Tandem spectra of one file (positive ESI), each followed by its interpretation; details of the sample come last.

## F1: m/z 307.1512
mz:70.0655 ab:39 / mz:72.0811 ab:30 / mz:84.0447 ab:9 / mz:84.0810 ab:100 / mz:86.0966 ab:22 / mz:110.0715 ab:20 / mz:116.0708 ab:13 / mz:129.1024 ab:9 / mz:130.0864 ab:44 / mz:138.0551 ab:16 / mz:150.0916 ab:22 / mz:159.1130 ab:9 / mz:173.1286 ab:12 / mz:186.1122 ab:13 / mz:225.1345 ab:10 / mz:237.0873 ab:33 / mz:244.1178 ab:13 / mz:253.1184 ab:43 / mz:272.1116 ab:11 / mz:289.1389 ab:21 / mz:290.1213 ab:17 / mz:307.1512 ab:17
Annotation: Likely formula C12H22N2O7 ([M+H]+, ion C12H23N2O7+). Likely class: Carboxylic acids and derivatives. Elutes at 0.4 min.
Peak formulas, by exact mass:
- 70.0655 C4H8N+
- 72.0811 C4H10N+
- 84.0447 C4H6NO+
- 84.0810 C5H10N+
- 86.0966 C5H12N+
- 116.0708 C5H10NO2+ (loss of C7H13NO5)
- 138.0551 C7H8NO2+ (loss of C5H15NO5)
- 150.0916 C9H12NO+ (loss of C3H11NO6)
- 159.1130 C7H15N2O2+ (loss of C5H8O5)
- 173.1286 C8H17N2O2+ (loss of C4H6O5)
- 186.1122 C9H16NO3+ (loss of C3H7NO4)
- 225.1345 C9H21O6+ (loss of C3H2N2O)
- 237.0873 C11H13N2O4+ (loss of CH10O3)
- 244.1178 C11H18NO5+ (loss of CH5NO2)
- 253.1184 C12H17N2O4+ (loss of 3 H2O)
- 272.1116 C12H18NO6+ (loss of H2O + NH3)
- 289.1389 C12H21N2O6+ (loss of H2O)
- 307.1512 C12H23N2O7+ (precursor)

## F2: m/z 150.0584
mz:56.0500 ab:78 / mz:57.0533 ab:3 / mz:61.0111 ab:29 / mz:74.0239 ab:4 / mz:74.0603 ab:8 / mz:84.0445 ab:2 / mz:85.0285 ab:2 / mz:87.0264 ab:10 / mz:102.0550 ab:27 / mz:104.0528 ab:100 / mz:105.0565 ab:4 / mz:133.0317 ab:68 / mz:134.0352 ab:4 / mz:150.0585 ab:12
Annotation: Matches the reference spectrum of Methionine. Formula C5H11NO2S, ion [M+H]+, structure CSCCC(N)C(=O)O. (Organic acids and derivatives / Carboxylic acids and derivatives). Elutes at 0.4 min.
Peak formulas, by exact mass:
- 56.0500 C3H6N+ (loss of C2H6O2S)
- 61.0111 C2H5S+ (loss of C3H7NO2)
- 74.0239 C2H4NO2+ (loss of C3H8S)
- 74.0603 C3H8NO+ (loss of C2H4OS)
- 84.0445 C4H6NO+ (loss of CH6OS)
- 85.0285 C4H5O2+ (loss of CH7NS)
- 87.0264 C4H7S+ (loss of CH5NO2)
- 102.0550 C4H8NO2+ (loss of CH4S)
- 104.0528 C4H10NS+ (loss of CH2O2)
- 133.0317 C5H9O2S+ (loss of NH3)
- 150.0585 C5H12NO2S+ (precursor)

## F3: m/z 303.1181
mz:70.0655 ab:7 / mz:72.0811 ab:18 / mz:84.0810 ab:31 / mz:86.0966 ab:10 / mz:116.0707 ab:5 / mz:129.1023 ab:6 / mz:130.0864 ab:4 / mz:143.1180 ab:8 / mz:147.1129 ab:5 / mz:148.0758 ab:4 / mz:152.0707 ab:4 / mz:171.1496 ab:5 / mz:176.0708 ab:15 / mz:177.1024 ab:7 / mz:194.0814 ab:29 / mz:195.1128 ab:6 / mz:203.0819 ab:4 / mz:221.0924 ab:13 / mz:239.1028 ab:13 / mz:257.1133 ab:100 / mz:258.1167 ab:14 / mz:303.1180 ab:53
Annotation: Likely formula C12H18N2O7 ([M+H]+, ion C12H19N2O7+). Elutes at 0.4 min.
Peak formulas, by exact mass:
- 70.0655 C4H8N+
- 72.0811 C4H10N+
- 84.0810 C5H10N+
- 86.0966 C5H12N+
- 116.0707 C5H10NO2+ (loss of C7H9NO5)
- 143.1180 C7H15N2O+ (loss of C5H4O6)
- 147.1129 C6H15N2O2+ (loss of C6H4O5)
- 171.1496 C9H19N2O+ (loss of C3O6)
- 176.0708 C10H10NO2+ (loss of C2H9NO5)
- 177.1024 C10H13N2O+ (loss of C2H6O6)
- 194.0814 C10H12NO3+ (loss of C2H7NO4)
- 195.1128 C10H15N2O2+ (loss of C2H4O5)
- 221.0924 C11H13N2O3+ (loss of CH6O4)
- 239.1028 C11H15N2O4+ (loss of CH2O2 + H2O)
- 257.1133 C11H17N2O5+ (loss of CH2O2)
- 303.1180 C12H19N2O7+ (precursor)

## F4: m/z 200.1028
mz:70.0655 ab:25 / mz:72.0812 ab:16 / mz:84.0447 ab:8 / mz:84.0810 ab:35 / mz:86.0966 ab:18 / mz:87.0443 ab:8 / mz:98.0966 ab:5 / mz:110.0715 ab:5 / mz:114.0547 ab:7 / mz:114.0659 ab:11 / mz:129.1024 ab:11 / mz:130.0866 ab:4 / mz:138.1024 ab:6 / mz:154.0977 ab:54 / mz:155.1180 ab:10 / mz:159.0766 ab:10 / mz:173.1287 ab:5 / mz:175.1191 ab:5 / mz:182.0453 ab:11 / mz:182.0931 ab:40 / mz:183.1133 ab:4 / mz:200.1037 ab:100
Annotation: Likely formula C8H13N3O3 ([M+H]+, ion C8H14N3O3+). Elutes at 0.4 min.
Peak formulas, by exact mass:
- 70.0655 C4H8N+ (loss of C4H6N2O3)
- 72.0812 C4H10N+ (loss of C4H4N2O3)
- 84.0447 C4H6NO+ (loss of C4H8N2O2)
- 84.0810 C5H10N+ (loss of C3H4N2O3)
- 86.0966 C5H12N+ (loss of C3H2N2O3)
- 87.0443 C4H7O2+ (loss of C4H7N3O)
- 98.0966 C6H12N+ (loss of C2H2N2O3)
- 110.0715 C5H8N3+ (loss of C3H6O3)
- 114.0547 C5H8NO2+ (loss of C3H6N2O)
- 114.0659 C4H8N3O+ (loss of C4H6O2)
- 138.1024 C7H12N3+ (loss of CH2O3)
- 154.0977 C7H12N3O+ (loss of CH2O2)
- 159.0766 C6H11N2O3+ (loss of C2H3N)
- 182.0931 C8H12N3O2+ (loss of H2O)
- 200.1037 C8H14N3O3+ (precursor)

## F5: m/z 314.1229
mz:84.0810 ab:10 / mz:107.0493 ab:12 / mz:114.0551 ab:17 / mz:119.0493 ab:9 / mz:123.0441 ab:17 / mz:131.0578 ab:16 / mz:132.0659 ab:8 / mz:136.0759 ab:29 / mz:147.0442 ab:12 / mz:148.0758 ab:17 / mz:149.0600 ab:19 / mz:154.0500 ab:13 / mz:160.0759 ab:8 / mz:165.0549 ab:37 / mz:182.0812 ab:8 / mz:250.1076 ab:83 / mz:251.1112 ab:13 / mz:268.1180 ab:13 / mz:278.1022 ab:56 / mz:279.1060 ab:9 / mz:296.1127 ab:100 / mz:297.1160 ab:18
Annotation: Likely formula C14H19NO7 ([M+H]+, ion C14H20NO7+). Likely class: Carboxylic acids and derivatives. Elutes at 0.4 min.
Chance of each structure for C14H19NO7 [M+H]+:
- O=C(O)C(Cc1ccc(O)cc1)NCC1(O)OCC(O)C1O (in silico) (0.13)
- O=C(O)C(Cc1ccc(O)cc1)NCC(=O)C(O)C(O)CO (in silico) (0.06)
- none of these (0.81)
Peak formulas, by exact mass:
- 84.0810 C5H10N+
- 107.0493 C7H7O+
- 114.0551 C5H8NO2+
- 119.0493 C8H7O+ (loss of C6H13NO6)
- 123.0441 C7H7O2+ (loss of C7H13NO5)
- 132.0659 C5H10NO3+ (loss of C9H10O4)
- 136.0759 C8H10NO+ (loss of C6H10O6)
- 147.0442 C9H7O2+ (loss of C5H13NO5)
- 148.0758 C9H10NO+ (loss of C5H10O6)
- 149.0600 C9H9O2+ (loss of C5H11NO5)
- 154.0500 C7H8NO3+ (loss of C7H12O4)
- 160.0759 C10H10NO+ (loss of C4H10O6)
- 165.0549 C9H9O3+ (loss of C5H11NO4)
- 182.0812 C9H12NO3+ (loss of C5H8O4)
- 250.1076 C13H16NO4+ (loss of CH2O2 + H2O)
- 268.1180 C13H18NO5+ (loss of CH2O2)
- 278.1022 C14H16NO5+ (loss of 2 H2O)
- 296.1127 C14H18NO6+ (loss of H2O)

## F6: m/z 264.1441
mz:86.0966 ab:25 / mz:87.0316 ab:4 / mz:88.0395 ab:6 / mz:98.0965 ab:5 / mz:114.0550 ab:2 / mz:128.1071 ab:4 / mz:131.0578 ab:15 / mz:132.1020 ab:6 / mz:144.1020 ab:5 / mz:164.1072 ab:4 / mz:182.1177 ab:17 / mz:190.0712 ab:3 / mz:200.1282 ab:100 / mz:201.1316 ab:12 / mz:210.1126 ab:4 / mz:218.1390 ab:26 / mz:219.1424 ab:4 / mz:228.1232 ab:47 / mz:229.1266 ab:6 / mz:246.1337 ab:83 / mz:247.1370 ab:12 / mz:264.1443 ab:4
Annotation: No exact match. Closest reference: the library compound, CC(C)CC(NC(C=O)C(O)C(O)C(O)CO)C(=O)O ([M+H]+ 294.1547), shifted by -30.0106 (-CH2O). (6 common, 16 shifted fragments) Ion C11H22NO6+, neutral C11H21NO6. The scaffold is a hypothesis. Elutes at 0.4 min.
Peak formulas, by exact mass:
- 86.0966 C5H12N+ (loss of C6H10O6)
- 88.0395 C3H6NO2+ (loss of C8H16O4)
- 98.0965 C6H12N+ (loss of C5H10O6)
- 114.0550 C5H8NO2+ (loss of C6H14O4)
- 128.1071 C7H14NO+ (loss of C4H8O5)
- 132.1020 C6H14NO2+ (loss of C5H8O4)
- 144.1020 C7H14NO2+ (loss of C4H8O4)
- 164.1072 C10H14NO+ (loss of CH8O5)
- 182.1177 C10H16NO2+ (loss of CH6O4)
- 190.0712 C7H12NO5+ (loss of C4H10O)
- 200.1282 C10H18NO3+ (loss of CH2O2 + H2O)
- 210.1126 C11H16NO3+ (loss of 3 H2O)
- 218.1390 C10H20NO4+ (loss of CH2O2)
- 228.1232 C11H18NO4+ (loss of 2 H2O)
- 246.1337 C11H20NO5+ (loss of H2O)
- 264.1443 C11H22NO6+ (precursor)

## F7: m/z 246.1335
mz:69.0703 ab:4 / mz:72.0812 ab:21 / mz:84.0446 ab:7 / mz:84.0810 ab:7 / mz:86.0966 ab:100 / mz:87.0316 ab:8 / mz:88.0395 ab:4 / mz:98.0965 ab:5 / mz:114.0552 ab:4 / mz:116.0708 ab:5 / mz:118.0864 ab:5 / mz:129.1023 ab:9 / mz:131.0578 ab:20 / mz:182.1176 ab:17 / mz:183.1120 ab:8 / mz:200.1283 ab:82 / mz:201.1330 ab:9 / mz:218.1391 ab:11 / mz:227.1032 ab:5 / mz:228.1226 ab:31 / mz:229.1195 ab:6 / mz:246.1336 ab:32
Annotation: Ion formula C11H20NO5+; adduct and structure open. Likely class: Carboxylic acids and derivatives. Elutes at 0.4 min.
Peak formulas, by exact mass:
- 69.0703 C5H9+ (loss of C6H11NO5)
- 72.0812 C4H10N+ (loss of C7H10O5)
- 84.0446 C4H6NO+ (loss of C7H14O4)
- 84.0810 C5H10N+ (loss of C6H10O5)
- 86.0966 C5H12N+ (loss of C6H8O5)
- 88.0395 C3H6NO2+ (loss of C8H14O3)
- 98.0965 C6H12N+ (loss of C5H8O5)
- 116.0708 C5H10NO2+ (loss of C6H10O3)
- 118.0864 C5H12NO2+ (loss of C6H8O3)
- 182.1176 C10H16NO2+ (loss of CH2O2 + H2O)
- 200.1283 C10H18NO3+ (loss of CH2O2)
- 218.1391 C10H20NO4+ (loss of CO)
- 228.1226 C11H18NO4+ (loss of H2O)
- 246.1336 C11H20NO5+ (precursor)

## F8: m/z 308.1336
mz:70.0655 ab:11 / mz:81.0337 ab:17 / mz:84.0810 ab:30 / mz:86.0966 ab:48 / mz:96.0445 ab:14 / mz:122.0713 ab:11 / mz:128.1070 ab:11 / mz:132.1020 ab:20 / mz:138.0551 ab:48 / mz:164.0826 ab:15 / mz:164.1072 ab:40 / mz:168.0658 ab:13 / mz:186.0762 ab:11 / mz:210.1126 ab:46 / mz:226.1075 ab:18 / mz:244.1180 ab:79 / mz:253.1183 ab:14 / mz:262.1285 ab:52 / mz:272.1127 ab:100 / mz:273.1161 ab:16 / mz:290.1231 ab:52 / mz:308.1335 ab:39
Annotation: Likely formula C12H21NO8 ([M+H]+, ion C12H22NO8+). Likely class: Carboxylic acids and derivatives. Elutes at 0.4 min.
Chance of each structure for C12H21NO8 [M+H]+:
- CC(C)CC(NC(=O)C1OC(O)C(O)C(O)C1O)C(=O)O (in silico) (0.14)
- CCC(C)C(NC(=O)C1OC(O)C(O)C(O)C1O)C(=O)O (in silico) (0.03)
- none of these (0.83)
Peak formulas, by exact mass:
- 70.0655 C4H8N+
- 81.0337 C5H5O+
- 84.0810 C5H10N+
- 86.0966 C5H12N+
- 96.0445 C5H6NO+
- 128.1070 C7H14NO+ (loss of C5H8O7)
- 132.1020 C6H14NO2+ (loss of C6H8O6)
- 138.0551 C7H8NO2+ (loss of C5H14O6)
- 164.0826 C10H12O2+•
- 164.1072 C10H14NO+ (loss of C2H8O7)
- 168.0658 C8H10NO3+ (loss of C4H12O5)
- 186.0762 C8H12NO4+ (loss of C4H10O4)
- 210.1126 C11H16NO3+ (loss of CH6O5)
- 226.1075 C11H16NO4+ (loss of CH6O4)
- 244.1180 C11H18NO5+ (loss of CH2O2 + H2O)
- 262.1285 C11H20NO6+ (loss of CH2O2)
- 272.1127 C12H18NO6+ (loss of 2 H2O)
- 290.1231 C12H20NO7+ (loss of H2O)
- 308.1335 C12H22NO8+ (precursor)

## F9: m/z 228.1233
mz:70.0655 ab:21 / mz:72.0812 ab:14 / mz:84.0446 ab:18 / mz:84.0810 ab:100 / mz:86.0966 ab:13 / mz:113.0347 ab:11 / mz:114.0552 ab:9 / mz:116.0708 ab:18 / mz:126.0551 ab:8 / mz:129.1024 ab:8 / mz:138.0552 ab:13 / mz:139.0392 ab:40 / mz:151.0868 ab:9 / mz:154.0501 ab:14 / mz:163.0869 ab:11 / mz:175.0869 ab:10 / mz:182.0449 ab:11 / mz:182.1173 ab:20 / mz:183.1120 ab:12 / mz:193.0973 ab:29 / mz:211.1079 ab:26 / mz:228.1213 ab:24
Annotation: Ion formula C11H18NO4+; adduct and structure open. Likely class: Carboxylic acids and derivatives. Elutes at 0.4 min.
Peak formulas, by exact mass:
- 70.0655 C4H8N+ (loss of C7H10O4)
- 72.0812 C4H10N+ (loss of C7H8O4)
- 84.0446 C4H6NO+ (loss of C7H12O3)
- 84.0810 C5H10N+ (loss of C6H8O4)
- 86.0966 C5H12N+ (loss of C6H6O4)
- 114.0552 C5H8NO2+ (loss of C6H10O2)
- 116.0708 C5H10NO2+ (loss of C6H8O2)
- 126.0551 C6H8NO2+ (loss of C5H10O2)
- 138.0552 C7H8NO2+ (loss of C4H10O2)
- 139.0392 C7H7O3+ (loss of C4H11NO)
- 154.0501 C7H8NO3+ (loss of C4H10O)
- 182.1173 C10H16NO2+ (loss of CH2O2)
- 228.1213 C11H18NO4+ (precursor)

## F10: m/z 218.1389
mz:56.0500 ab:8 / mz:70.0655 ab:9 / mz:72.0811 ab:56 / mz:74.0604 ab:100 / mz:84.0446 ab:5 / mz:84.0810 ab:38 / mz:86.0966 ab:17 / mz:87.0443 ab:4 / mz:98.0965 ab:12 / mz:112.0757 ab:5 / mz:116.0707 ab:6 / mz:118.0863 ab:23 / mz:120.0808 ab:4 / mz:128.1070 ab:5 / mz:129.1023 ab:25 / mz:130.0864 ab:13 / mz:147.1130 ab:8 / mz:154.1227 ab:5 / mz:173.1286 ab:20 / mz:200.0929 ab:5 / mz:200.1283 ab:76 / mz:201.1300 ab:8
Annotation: Ion formula C10H20NO4+; adduct and structure open. Elutes at 0.4 min.
Peak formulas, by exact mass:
- 56.0500 C3H6N+ (loss of C7H14O4)
- 70.0655 C4H8N+ (loss of C6H12O4)
- 72.0811 C4H10N+ (loss of C6H10O4)
- 74.0604 C3H8NO+ (loss of C7H12O3)
- 84.0446 C4H6NO+ (loss of C6H14O3)
- 84.0810 C5H10N+ (loss of C5H10O4)
- 86.0966 C5H12N+ (loss of C5H8O4)
- 87.0443 C4H7O2+ (loss of C6H13NO2)
- 98.0965 C6H12N+ (loss of C4H8O4)
- 112.0757 C6H10NO+ (loss of C4H10O3)
- 116.0707 C5H10NO2+ (loss of C5H10O2)
- 118.0863 C5H12NO2+ (loss of C5H8O2)
- 128.1070 C7H14NO+ (loss of C3H6O3)
- 154.1227 C9H16NO+ (loss of CH2O2 + H2O)
- 200.1283 C10H18NO3+ (loss of H2O)

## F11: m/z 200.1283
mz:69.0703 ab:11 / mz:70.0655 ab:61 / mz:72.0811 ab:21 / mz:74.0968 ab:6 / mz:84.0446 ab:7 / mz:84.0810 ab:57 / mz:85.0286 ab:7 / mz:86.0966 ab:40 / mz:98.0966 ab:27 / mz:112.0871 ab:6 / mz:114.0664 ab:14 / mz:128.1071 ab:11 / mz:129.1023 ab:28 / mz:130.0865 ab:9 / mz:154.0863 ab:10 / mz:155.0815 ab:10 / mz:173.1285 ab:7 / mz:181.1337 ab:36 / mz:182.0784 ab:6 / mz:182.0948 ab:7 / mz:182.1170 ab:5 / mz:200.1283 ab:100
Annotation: Ion formula C10H18NO3+; adduct and structure open. Elutes at 0.4 min.
Peak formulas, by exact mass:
- 69.0703 C5H9+ (loss of C5H9NO3)
- 70.0655 C4H8N+ (loss of C6H10O3)
- 72.0811 C4H10N+ (loss of C6H8O3)
- 74.0968 C4H12N+ (loss of C6H6O3)
- 84.0446 C4H6NO+ (loss of C6H12O2)
- 84.0810 C5H10N+ (loss of C5H8O3)
- 85.0286 C4H5O2+ (loss of C6H13NO)
- 86.0966 C5H12N+ (loss of C5H6O3)
- 98.0966 C6H12N+ (loss of C4H6O3)
- 128.1071 C7H14NO+ (loss of C3H4O2)
- 154.0863 C8H12NO2+ (loss of C2H6O)
- 182.0948 C10H14O3+•
- 182.1170 C10H16NO2+ (loss of H2O)
- 200.1283 C10H18NO3+ (precursor)

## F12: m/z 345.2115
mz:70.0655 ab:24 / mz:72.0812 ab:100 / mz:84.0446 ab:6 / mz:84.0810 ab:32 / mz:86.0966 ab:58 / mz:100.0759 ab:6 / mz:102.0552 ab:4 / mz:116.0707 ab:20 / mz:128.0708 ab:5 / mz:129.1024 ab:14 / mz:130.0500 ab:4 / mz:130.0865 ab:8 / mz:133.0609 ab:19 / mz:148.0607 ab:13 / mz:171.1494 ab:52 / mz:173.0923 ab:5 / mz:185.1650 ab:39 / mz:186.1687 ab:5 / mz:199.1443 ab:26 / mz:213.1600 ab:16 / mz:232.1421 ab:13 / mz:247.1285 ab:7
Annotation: Likely formula C15H28N4O5 ([M+H]+, ion C15H29N4O5+). Likely class: Polypeptides. Elutes at 0.5 min.
Peak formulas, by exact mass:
- 70.0655 C4H8N+
- 72.0812 C4H10N+
- 84.0446 C4H6NO+
- 84.0810 C5H10N+
- 86.0966 C5H12N+
- 100.0759 C5H10NO+
- 102.0552 C4H8NO2+
- 116.0707 C5H10NO2+
- 128.0708 C6H10NO2+
- 130.0500 C5H8NO3+
- 133.0609 C4H9N2O3+
- 148.0607 C5H10NO4+ (loss of C10H19N3O)
- 171.1494 C9H19N2O+ (loss of C6H10N2O4)
- 173.0923 C7H13N2O3+ (loss of C8H16N2O2)
- 185.1650 C10H21N2O+ (loss of C5H8N2O4)
- 199.1443 C10H19N2O2+ (loss of C5H10N2O3)
- 213.1600 C11H21N2O2+ (loss of C4H8N2O3)
- 247.1285 C10H19N2O5+ (loss of C5H10N2)

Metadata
Organism: Mus musculus
Mass spectrometer: Q Exactive
Preparation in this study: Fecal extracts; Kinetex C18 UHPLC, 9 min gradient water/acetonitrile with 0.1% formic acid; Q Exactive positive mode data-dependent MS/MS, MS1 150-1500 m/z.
Material: feces
Method: C18 UHPLC, Q Exactive, positive mode
Strain: C57BL/6N
Dataset: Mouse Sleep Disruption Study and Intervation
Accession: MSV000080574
